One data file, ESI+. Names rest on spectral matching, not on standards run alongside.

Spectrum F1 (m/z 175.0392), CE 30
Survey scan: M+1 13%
91.0542 | 80 [C7H7+ (C3O3 lost)]
119.0492 | 100 [C8H7O+ (C2O2 lost)]
145.0285 | 4 [C9H5O2+ (CH2O lost)]
147.0440 | 64 [C9H7O2+ (CO lost)]
157.0397 | 11
175.0390 | 40 [C10H7O3+ (precursor)]
Interpretation: Composition C10H7O3+; not identified further. May be an in-source fragment. Estimated probability 1.00. Retention 2.8 min.

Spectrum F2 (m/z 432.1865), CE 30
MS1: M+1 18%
119.0856 | 5 [C9H11+]
175.0388 | 12 [C10H7O3+]
207.0654 | 100 [C11H11O4+]
225.0758 | 66 [C11H13O5+]
Interpretation: C19H30NO10+; most likely C19H26O10 as [M+NH4]+. No structure assigned. Estimated probability 0.97. Retention 2.8 min.
Chance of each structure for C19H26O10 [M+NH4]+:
- CCOC1OC(COC(=O)C=Cc2cc(OC)c(O)c(OC)c2)C(O)C(O)C1O (in silico), p=0.13
- CCOC1OC(CO)C(O)C(O)C1OC(=O)C=Cc1cc(OC)c(O)c(OC)c1, p=0.05
- none of these, p=0.82

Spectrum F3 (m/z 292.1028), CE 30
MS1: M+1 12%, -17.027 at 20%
60.0811 | 12
85.0285 | 100 [C4H5O2+]
86.0318 | 29
91.0382 | 3
97.0285 | 4
113.0233 | 20 [C5H5O3+]
127.0389 | 5 [C6H7O3+]
130.1305 | 4
131.1340 | 4
145.0495 | 11 [C6H9O4+]
180.0867 | 3
228.0806 | 4
232.1618 | 5
233.1659 | 15
Interpretation: C11H18NO8+; most likely C11H14O8 as [M+NH4]+. No structure assigned. Likely class: Organooxygen compounds. Estimated probability 0.99. Retention 2.8 min.
Chance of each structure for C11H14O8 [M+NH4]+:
- O=C(OC1OC(CO)C(O)C(O)C1O)c1ccco1 (in silico), p=0.14
- Erigeroside, O=c1ccocc1OC1OC(CO)C(O)C(O)C1O, p=0.06
- none of these, p=0.80

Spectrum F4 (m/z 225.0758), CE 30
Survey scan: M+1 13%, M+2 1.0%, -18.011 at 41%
91.0543 | 5 [C7H7+ benzyl/tropylium]
119.0493 | 21 [C8H7O+]
147.0442 | 24 [C9H7O2+ coumaroyl acylium]
175.0392 | 70 [C10H7O3+ (CH6O2 lost)]
192.0418 | 15 [C10H8O4+•]
207.0655 | 100 [C11H11O4+ (H2O lost)]
Interpretation: Neutral formula C11H12O5 ([M+H]+); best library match Sinapic acid, SMILES COc1cc(C=CC(=O)O)cc(OC)c1O. Compound class: Phenylpropanoids and polyketides / Cinnamic acids and derivatives. Possibly an in-source product of F2. Retention 2.9 min.

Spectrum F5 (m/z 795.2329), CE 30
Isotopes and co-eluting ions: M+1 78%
185.0422 | 20 [C6H10NaO5+]
247.0579 | 13 [C11H12NaO5+]
409.1107 | 100 [C17H22NaO10+]
Interpretation: Composition C34H44NaO20+; not identified further. Estimated probability 0.97. Retention 2.9 min.

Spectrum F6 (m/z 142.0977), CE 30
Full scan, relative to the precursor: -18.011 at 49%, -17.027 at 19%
57.0450 | 5 [C2H5N2+ (C4H7NO lost)]
69.0337 | 5 [C4H5O+ (C2H7N3 lost)]
70.0652 | 4 [C4H8N+ (C2H4N2O lost)]
86.0601 | 41 [C4H8NO+ (C2H4N2 lost)]
97.0761 | 8 [C5H9N2+ (CH3NO lost)]
125.0711 | 100 [C6H9N2O+ (NH3 lost)]
142.0975 | 58 [C6H12N3O+ (precursor)]
Interpretation: Composition C6H12N3O+; not identified further. Estimated probability 1.00. Retention 2.9 min.

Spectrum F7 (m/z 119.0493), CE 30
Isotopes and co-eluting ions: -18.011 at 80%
65.0388 | 11 [C5H5+ (C3H2O lost)]
89.0387 | 7 [C7H5+ (CH2O lost)]
91.0543 | 100 [C7H7+ (CO lost)]
119.0493 | 88 [C8H7O+ (precursor)]
Interpretation: Composition C8H7O+; not identified further. Estimated probability 1.00. Retention 2.9 min.

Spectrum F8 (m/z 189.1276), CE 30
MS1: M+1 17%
69.0337 | 6 [C4H5O+]
101.0235 | 6
115.0391 | 6
119.0857 | 10 [C9H11+ (C4H6O lost)]
131.0856 | 5 [C10H11+ (C3H6O lost)]
147.0806 | 9 [C10H11O+ (C3H6 lost)]
147.1169 | 10 [C11H15+ (C2H2O lost)]
157.0133 | 6
161.0965 | 4 [C11H13O+ (C2H4 lost)]
161.1326 | 17 [C12H17+ (CO lost)]
165.0215 | 5
171.1171 | 14 [C13H15+ (H2O lost)]
174.1041 | 10 [C12H14O+•]
189.1276 | 100 [C13H17O+ (precursor)]
Interpretation: Composition C13H17O+; not identified further. May be an in-source fragment. Estimated probability 0.99. Retention 3.0 min.

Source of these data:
Organism: Arabidopsis thaliana
Instrument: Thermo Q Exactive HF hybrid Orbitrap
Material: plant tissue
Method: HILIC amide, positive mode
Dataset: Arabidopsis Nit1 knockout metabolomics
